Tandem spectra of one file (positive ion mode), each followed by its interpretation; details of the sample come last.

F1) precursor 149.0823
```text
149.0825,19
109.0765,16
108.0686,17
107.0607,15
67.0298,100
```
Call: Main product ions: 109.0765 C6H9N2+, 107.0607 C6H7N2+, 67.0298 C3H3N2+. Likely formula C7H8N4 ([M+H]+, ion C7H9N4+). It comes off at 454 s.
Ranked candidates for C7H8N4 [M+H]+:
  (2,6-dimethylpyrimidin-4-yl)cyanamide, Cc1cc(NC#N)nc(C)n1 (0.39)
  (4,6-Dimethylpyrimidin-2-yl)cyanamide, Cc1cc(C)nc(NC#N)n1 (0.28)
  5,7-dimethyl-[1,2,4]triazolo[1,5-a]pyrimidine, Cc1cc(C)n2ncnc2n1 (0.06)
  other (0.27)

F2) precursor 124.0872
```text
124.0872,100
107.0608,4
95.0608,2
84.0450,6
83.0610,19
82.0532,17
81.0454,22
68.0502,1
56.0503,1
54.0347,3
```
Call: Fragments: 107.0608 C6H7N2+, 83.0610 C4H7N2+, 81.0454 C4H5N2+, 54.0347 C3H4N+. Ion formula C6H10N3+; adduct and structure open. It comes off at 488 s.

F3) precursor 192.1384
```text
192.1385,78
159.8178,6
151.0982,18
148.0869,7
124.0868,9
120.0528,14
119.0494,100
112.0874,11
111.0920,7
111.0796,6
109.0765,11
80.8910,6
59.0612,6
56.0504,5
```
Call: Main product ions: 119.0494 C8H7O+, 56.0504 C3H6N+. Ion formula C12H18NO+; adduct and structure open. Likely class: Benzene and substituted derivatives. It comes off at 467 s.

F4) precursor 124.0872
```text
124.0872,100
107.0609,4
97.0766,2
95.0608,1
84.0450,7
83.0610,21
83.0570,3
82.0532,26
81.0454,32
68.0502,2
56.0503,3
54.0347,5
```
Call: Peaks explained: 83.0610 C4H7N2+, 81.0454 C4H5N2+. Ion formula C6H10N3+; adduct and structure open. It comes off at 467 s.

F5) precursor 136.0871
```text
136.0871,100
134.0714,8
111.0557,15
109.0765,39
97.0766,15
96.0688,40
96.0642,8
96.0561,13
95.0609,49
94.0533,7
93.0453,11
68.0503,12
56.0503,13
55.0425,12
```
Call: Fragments: 109.0765 C6H9N2+, 95.0609 C5H7N2+. Ion formula C7H10N3+; adduct and structure open. It comes off at 476 s.

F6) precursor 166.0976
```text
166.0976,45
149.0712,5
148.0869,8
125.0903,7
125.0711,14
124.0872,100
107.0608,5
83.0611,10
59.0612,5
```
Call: Fragment formulas: 125.0711 C6H9N2O+, 124.0872 C6H10N3+, 83.0611 C4H7N2+. Likely formula C8H11N3O ([M+H]+, ion C8H12N3O+). It comes off at 434 s.
Ranked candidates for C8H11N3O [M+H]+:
  N-(2,5-dimethylpyrimidin-4-yl)acetamide, CC(=O)Nc1nc(C)ncc1C (in silico) (0.09)
  CC(=O)Nc1cnc(C)nc1C (in silico) (0.04)
  CC(=O)Nc1nc(C)cnc1C (in silico) (0.04)
  other (0.83)

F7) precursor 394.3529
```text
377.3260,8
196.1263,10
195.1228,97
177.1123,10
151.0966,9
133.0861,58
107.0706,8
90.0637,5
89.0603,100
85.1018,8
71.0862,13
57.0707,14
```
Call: Likely formula C21H44O5 ([M+NH4]+, ion C21H48NO5+). Likely class: Organooxygen compounds. It comes off at 380 s.
Ranked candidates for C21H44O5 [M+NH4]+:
  2-[2-[2-(2-tridecoxyethoxy)ethoxy]ethoxy]ethanol, CCCCCCCCCCCCCOCCOCCOCCOCCO (0.30)
  2-[2-[2-[2-(11-methyldodecoxy)ethoxy]ethoxy]ethoxy]ethanol, CC(C)CCCCCCCCCCOCCOCCOCCOCCO (0.05)
  other (0.65)

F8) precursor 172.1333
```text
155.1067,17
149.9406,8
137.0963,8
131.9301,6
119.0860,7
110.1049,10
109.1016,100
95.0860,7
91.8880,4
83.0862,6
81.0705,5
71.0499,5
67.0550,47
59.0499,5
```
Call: Main product ions: 109.1016 C8H13+, 67.0550 C5H7+. Likely formula C9H14O2 ([M+NH4]+, ion C9H18NO2+). It comes off at 376 s.

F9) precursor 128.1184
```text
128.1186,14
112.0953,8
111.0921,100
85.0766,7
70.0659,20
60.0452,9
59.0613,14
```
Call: Main product ions: 111.0921 C6H11N2+, 70.0659 C4H8N+, 59.0613 C2H7N2+. Ion formula C6H14N3+; adduct and structure open. It comes off at 477 s.
Ranked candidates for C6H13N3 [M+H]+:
  2-(2-methyl-4,5-dihydroimidazol-1-yl)ethanamine, CC1=NCCN1CCN (0.10)
  other (0.90)

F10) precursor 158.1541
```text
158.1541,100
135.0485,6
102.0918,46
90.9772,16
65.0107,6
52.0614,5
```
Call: Likely formula C9H19NO ([M+H]+, ion C9H20NO+). It comes off at 448 s.

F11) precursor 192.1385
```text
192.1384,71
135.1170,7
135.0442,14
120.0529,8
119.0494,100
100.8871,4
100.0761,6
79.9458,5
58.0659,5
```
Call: Ion formula C12H18NO+; adduct and structure open. Likely class: Benzene and substituted derivatives. It comes off at 435 s.

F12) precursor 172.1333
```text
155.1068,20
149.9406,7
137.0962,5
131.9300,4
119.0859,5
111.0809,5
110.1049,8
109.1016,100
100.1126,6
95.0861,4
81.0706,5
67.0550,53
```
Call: Fragment formulas: 109.1016 C8H13+, 67.0550 C5H7+. Likely formula C9H14O2 ([M+NH4]+, ion C9H18NO2+). It comes off at 387 s.

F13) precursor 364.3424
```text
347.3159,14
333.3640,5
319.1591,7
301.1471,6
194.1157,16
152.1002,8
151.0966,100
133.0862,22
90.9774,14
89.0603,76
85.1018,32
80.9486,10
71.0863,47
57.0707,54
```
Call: Fragments: 347.3159 C20H43O4+, 151.0966 C6H15O4+, 85.1018 C6H13+, 71.0863 C5H11+, 57.0707 C4H9+. Likely formula C20H42O4 ([M+NH4]+, ion C20H46NO4+). Likely class: Organooxygen compounds. It comes off at 385 s.
Ranked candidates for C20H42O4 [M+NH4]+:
  2-[2-(2-tetradecoxyethoxy)ethoxy]ethanol, CCCCCCCCCCCCCCOCCOCCOCCO (0.44)
  other (0.56)

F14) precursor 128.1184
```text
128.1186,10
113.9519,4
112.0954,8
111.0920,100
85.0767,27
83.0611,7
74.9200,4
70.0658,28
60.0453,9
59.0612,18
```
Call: Ion formula C6H14N3+; adduct and structure open. It comes off at 456 s.
Ranked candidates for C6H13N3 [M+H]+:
  2-(2-methyl-4,5-dihydroimidazol-1-yl)ethanamine, CC1=NCCN1CCN (0.10)
  other (0.90)

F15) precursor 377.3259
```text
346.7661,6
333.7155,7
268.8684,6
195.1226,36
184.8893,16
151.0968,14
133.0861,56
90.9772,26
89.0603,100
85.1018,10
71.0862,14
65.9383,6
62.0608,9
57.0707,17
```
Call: Fragment formulas: 195.1226 C8H19O5+, 151.0968 C6H15O4+, 71.0862 C5H11+, 57.0707 C4H9+. Likely formula C21H44O5 ([M+H]+, ion C21H45O5+). Likely class: Organooxygen compounds. It comes off at 381 s.
Ranked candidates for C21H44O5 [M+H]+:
  2-[2-[2-(2-tridecoxyethoxy)ethoxy]ethoxy]ethanol, CCCCCCCCCCCCCOCCOCCOCCOCCO (0.46)
  2-[2-[2-[2-(11-methyldodecoxy)ethoxy]ethoxy]ethoxy]ethanol, CC(C)CCCCCCCCCCOCCOCCOCCOCCO (0.03)
  other (0.51)

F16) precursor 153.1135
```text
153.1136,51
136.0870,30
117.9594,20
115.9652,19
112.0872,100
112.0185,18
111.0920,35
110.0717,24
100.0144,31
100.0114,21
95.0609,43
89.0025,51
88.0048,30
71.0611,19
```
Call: Fragments: 136.0870 C7H10N3+, 112.0872 C5H10N3+, 111.0920 C6H11N2+, 95.0609 C5H7N2+. Ion formula C7H13N4+; adduct and structure open. It comes off at 477 s.

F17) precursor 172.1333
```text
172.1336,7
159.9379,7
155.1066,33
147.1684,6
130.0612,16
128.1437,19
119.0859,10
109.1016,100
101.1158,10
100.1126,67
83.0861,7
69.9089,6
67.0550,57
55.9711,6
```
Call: Fragment formulas: 155.1066 C9H15O2+, 109.1016 C8H13+, 67.0550 C5H7+. Ion formula C9H18NO2+; adduct and structure open. It comes off at 440 s.

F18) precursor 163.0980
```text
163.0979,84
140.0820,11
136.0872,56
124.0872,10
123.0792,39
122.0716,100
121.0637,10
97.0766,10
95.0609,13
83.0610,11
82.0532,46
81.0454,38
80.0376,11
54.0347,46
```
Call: Fragment formulas: 136.0872 C7H10N3+, 122.0716 C6H8N3+, 81.0454 C4H5N2+, 54.0347 C3H4N+. Ion formula C8H11N4+; adduct and structure open. It comes off at 489 s.

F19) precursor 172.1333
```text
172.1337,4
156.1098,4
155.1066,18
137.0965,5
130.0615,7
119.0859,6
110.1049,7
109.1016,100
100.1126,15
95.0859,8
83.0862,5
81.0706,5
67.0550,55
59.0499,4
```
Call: Fragments: 155.1066 C9H15O2+, 109.1016 C8H13+, 95.0859 C7H11+, 67.0550 C5H7+. Likely formula C9H14O2 ([M+NH4]+, ion C9H18NO2+). It comes off at 419 s.

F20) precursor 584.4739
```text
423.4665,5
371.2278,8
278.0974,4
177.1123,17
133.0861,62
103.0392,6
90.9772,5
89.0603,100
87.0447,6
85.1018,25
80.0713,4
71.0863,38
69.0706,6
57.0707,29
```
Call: Main product ions: 177.1123 C8H17O4+, 133.0861 C6H13O3+, 89.0603 C4H9O2+, 85.1018 C6H13+, 71.0863 C5H11+, 57.0707 C4H9+. Likely formula C30H62O9 ([M+NH4]+, ion C30H66NO9+). Likely class: Organooxygen compounds. It comes off at 378 s.
Ranked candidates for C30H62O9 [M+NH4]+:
  CCCCCCCCCCCCCCOCCOCCOCCOCCOCCOCCOCCOCCO (0.50)
  other (0.50)

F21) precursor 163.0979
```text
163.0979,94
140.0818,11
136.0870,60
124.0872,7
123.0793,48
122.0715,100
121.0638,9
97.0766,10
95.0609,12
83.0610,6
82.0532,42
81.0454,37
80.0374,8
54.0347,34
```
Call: Peaks explained: 136.0870 C7H10N3+, 122.0715 C6H8N3+, 81.0454 C4H5N2+. Ion formula C8H11N4+; adduct and structure open. It comes off at 463 s.

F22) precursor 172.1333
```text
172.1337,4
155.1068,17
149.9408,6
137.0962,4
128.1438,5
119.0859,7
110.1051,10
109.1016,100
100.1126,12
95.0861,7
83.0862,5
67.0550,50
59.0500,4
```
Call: Fragment formulas: 155.1068 C9H15O2+, 109.1016 C8H13+, 67.0550 C5H7+. Likely formula C9H14O2 ([M+NH4]+, ion C9H18NO2+). It comes off at 408 s.

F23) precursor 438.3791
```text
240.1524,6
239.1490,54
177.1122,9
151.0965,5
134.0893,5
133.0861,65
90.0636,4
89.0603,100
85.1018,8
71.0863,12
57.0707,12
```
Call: Main product ions: 239.1490 C10H23O6+, 85.1018 C6H13+, 71.0863 C5H11+, 57.0707 C4H9+. Likely formula C23H48O6 ([M+NH4]+, ion C23H52NO6+). Likely class: Organooxygen compounds. It comes off at 379 s.
Ranked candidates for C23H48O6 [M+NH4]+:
  2-[2-[2-[2-(2-tridecoxyethoxy)ethoxy]ethoxy]ethoxy]ethanol, CCCCCCCCCCCCCOCCOCCOCCOCCOCCO (0.13)
  CCCCCCCCCCCC(C)OCCOCCOCCOCCOCCO (in silico) (0.08)
  CCCCCCCC(CCCCC)OCCOCCOCCOCCOCCO (0.03)
  other (0.76)

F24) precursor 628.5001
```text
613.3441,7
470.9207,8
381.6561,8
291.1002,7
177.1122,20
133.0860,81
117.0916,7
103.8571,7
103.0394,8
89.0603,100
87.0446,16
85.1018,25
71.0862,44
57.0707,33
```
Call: Fragment formulas: 133.0860 C6H13O3+, 89.0603 C4H9O2+, 71.0862 C5H11+. Likely formula C32H66O10 ([M+NH4]+, ion C32H70NO10+). Likely class: Organooxygen compounds. It comes off at 378 s.
Ranked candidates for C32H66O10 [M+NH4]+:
  CCCCCCCCCCCCCCOCCOCCOCCOCCOCCOCCOCCOCCOCCO (0.50)
  other (0.50)

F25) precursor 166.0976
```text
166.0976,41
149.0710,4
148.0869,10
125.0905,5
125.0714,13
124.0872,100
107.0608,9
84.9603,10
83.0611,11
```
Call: Assigned ions: 148.0869 C8H10N3+, 125.0714 C6H9N2O+, 124.0872 C6H10N3+, 83.0611 C4H7N2+. Likely formula C8H11N3O ([M+H]+, ion C8H12N3O+). It comes off at 413 s.
Ranked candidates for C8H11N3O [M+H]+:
  N-(2,5-dimethylpyrimidin-4-yl)acetamide, CC(=O)Nc1nc(C)ncc1C (in silico) (0.09)
  CC(=O)Nc1cnc(C)nc1C (in silico) (0.04)
  CC(=O)Nc1nc(C)cnc1C (in silico) (0.04)
  other (0.83)

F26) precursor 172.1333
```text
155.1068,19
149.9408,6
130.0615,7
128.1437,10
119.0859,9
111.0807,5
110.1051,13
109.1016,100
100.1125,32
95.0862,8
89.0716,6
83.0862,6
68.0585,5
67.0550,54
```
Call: Peaks explained: 155.1068 C9H15O2+, 109.1016 C8H13+, 67.0550 C5H7+. Ion formula C9H18NO2+; adduct and structure open. It comes off at 430 s.

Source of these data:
Study organism: Homo sapiens
MS platform: Q Exactive
Study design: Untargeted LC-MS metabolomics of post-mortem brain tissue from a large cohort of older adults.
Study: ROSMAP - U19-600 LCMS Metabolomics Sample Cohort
